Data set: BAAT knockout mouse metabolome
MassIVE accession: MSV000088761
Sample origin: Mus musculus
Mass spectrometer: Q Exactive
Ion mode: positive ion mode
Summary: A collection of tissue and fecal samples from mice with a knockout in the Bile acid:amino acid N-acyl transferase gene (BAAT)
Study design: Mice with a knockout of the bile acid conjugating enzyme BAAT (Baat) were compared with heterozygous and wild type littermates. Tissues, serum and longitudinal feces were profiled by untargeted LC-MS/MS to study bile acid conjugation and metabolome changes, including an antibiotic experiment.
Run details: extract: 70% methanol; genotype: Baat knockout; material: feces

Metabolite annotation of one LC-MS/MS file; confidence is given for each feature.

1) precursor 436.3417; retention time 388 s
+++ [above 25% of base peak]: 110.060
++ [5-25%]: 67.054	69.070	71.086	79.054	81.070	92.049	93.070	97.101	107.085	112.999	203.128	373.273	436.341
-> Best ion formula, uncertain: C26H46NO4+.
Fragment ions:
  67.054 = C5H7+
  69.070 = C5H9+
  71.086 = C5H11+
  79.054 = C6H7+
  81.070 = C6H9+
  92.049 = C6H6N+
  93.070 = C7H9+
  97.101 = C7H13+
  107.085 = C8H11+
  110.060 = C6H8NO+
  203.128 = C10H19O4+
  373.273 = C24H37O3+ loss of C2H9NO
  436.341 = C26H46NO4+ precursor

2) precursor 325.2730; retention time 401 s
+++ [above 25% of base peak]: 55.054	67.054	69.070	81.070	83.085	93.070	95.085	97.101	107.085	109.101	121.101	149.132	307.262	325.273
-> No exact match. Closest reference: FA 16:1 ([M+H-H2O]+ 237.2213), shifted by +88.0524 (+C4H8O2). That gives C20H37O3+. The formula is firmer than the structure.
Fragment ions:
  55.054 = C4H7+
  67.054 = C5H7+
  69.070 = C5H9+
  81.070 = C6H9+
  83.085 = C6H11+
  93.070 = C7H9+
  95.085 = C7H11+
  97.101 = C7H13+
  107.085 = C8H11+
  109.101 = C8H13+
  121.101 = C9H13+
  149.132 = C11H17+
  307.262 = C20H35O2+ loss of H2O
  325.273 = C20H37O3+ precursor

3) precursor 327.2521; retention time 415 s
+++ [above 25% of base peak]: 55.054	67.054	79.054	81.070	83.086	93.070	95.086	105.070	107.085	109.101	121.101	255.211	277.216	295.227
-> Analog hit: FA 18:2;O | [M+H]+ | delta +30.0106 | +CH2O. That gives C19H34O4 ([M+H]+). The formula is firmer than the structure.
Fragment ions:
  55.054 = C4H7+
  67.054 = C5H7+
  79.054 = C6H7+
  81.070 = C6H9+
  83.086 = C6H11+
  93.070 = C7H9+
  95.086 = C7H11+
  105.070 = C8H9+
  107.085 = C8H11+
  109.101 = C8H13+
  121.101 = C9H13+

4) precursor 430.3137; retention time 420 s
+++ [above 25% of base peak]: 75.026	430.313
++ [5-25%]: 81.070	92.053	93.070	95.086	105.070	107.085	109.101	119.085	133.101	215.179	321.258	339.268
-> Best ion formula, uncertain: C27H44NOS+.
Fragment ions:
  75.026 = C3H7S+
  81.070 = C6H9+
  92.053 = C3H10NS+
  93.070 = C7H9+
  95.086 = C7H11+
  105.070 = C8H9+
  107.085 = C8H11+
  109.101 = C8H13+
  119.085 = C9H11+
  133.101 = C10H13+
  215.179 = C16H23+
  321.258 = C24H33+
  339.268 = C24H35O+ loss of C3H9NS
  430.313 = C27H44NOS+ precursor

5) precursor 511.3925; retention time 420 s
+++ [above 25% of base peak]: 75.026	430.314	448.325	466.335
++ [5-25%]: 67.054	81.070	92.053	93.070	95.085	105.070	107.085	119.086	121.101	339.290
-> Best ion formula, uncertain: C29H55N2O3S+. Likely class: Steroids and steroid derivatives.
Fragment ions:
  67.054 = C5H7+
  75.026 = C3H7S+
  81.070 = C6H9+
  92.053 = C3H10NS+
  93.070 = C7H9+
  95.085 = C7H11+
  105.070 = C8H9+
  107.085 = C8H11+
  119.086 = C9H11+
  121.101 = C9H13+
  339.290 = C21H39O3+
  430.314 = C27H44NOS+ loss of C2H11NO2
  448.325 = C27H46NO2S+ loss of C2H9NO
  466.335 = C27H48NO3S+ loss of C2H7N

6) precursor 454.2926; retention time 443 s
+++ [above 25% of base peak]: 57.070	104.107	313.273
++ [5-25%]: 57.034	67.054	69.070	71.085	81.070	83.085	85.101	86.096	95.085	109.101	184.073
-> Composition C21H45NO7P+; not identified further.
Fragment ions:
  57.034 = C3H5O+
  57.070 = C4H9+
  67.054 = C5H7+
  69.070 = C5H9+
  71.085 = C5H11+
  81.070 = C6H9+
  83.085 = C6H11+
  85.101 = C6H13+
  86.096 = C5H12N+
  95.085 = C7H11+
  104.107 = C5H14NO+
  109.101 = C8H13+
  184.073 = C5H15NO4P+
  313.273 = C19H37O3+

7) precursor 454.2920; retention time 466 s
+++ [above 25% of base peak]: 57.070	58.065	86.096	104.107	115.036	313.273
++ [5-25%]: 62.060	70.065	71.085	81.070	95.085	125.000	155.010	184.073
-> Composition C21H45NO7P+; not identified further. Likely class: Glycerophospholipids.
Fragment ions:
  57.070 = C4H9+
  58.065 = C3H8N+
  62.060 = C2H8NO+
  70.065 = C4H8N+
  71.085 = C5H11+
  81.070 = C6H9+
  86.096 = C5H12N+
  95.085 = C7H11+
  104.107 = C5H14NO+
  125.000 = C2H6O4P+
  155.010 = C3H8O5P+
  184.073 = C5H15NO4P+
  313.273 = C19H37O3+

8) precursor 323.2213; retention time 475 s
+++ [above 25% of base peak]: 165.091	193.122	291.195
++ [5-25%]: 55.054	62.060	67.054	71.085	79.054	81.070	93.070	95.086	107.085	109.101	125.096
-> Composition C19H31O4+; not identified further.
Fragment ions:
  55.054 = C4H7+
  67.054 = C5H7+
  71.085 = C5H11+
  79.054 = C6H7+
  81.070 = C6H9+
  93.070 = C7H9+
  95.086 = C7H11+
  107.085 = C8H11+
  109.101 = C8H13+
  125.096 = C8H13O+
  165.091 = C10H13O2+
  193.122 = C12H17O2+
  291.195 = C18H27O3+ loss of CH4O

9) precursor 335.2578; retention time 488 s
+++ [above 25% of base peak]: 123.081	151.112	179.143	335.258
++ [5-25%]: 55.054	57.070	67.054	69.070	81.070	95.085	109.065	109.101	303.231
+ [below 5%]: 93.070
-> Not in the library, but it fragments like FA 18:4 ethyl ester offset by +30.0106 = +CH2O. So [M+H]+ of C21H34O3. The formula is firmer than the structure.
Fragment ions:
  55.054 = C4H7+
  57.070 = C4H9+
  67.054 = C5H7+
  69.070 = C5H9+
  81.070 = C6H9+
  93.070 = C7H9+
  95.085 = C7H11+
  109.065 = C7H9O+
  109.101 = C8H13+
  123.081 = C8H11O+
  151.112 = C10H15O+
  179.143 = C12H19O+
  335.258 = C21H35O3+ precursor

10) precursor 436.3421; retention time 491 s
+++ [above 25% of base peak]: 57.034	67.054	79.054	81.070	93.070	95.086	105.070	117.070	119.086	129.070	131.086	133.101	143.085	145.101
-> Composition C26H46NO4+; not identified further.
Fragment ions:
  57.034 = C3H5O+
  67.054 = C5H7+
  79.054 = C6H7+
  81.070 = C6H9+
  93.070 = C7H9+
  95.086 = C7H11+
  105.070 = C8H9+
  117.070 = C9H9+
  119.086 = C9H11+
  129.070 = C10H9+
  131.086 = C10H11+
  133.101 = C10H13+
  143.085 = C11H11+
  145.101 = C11H13+
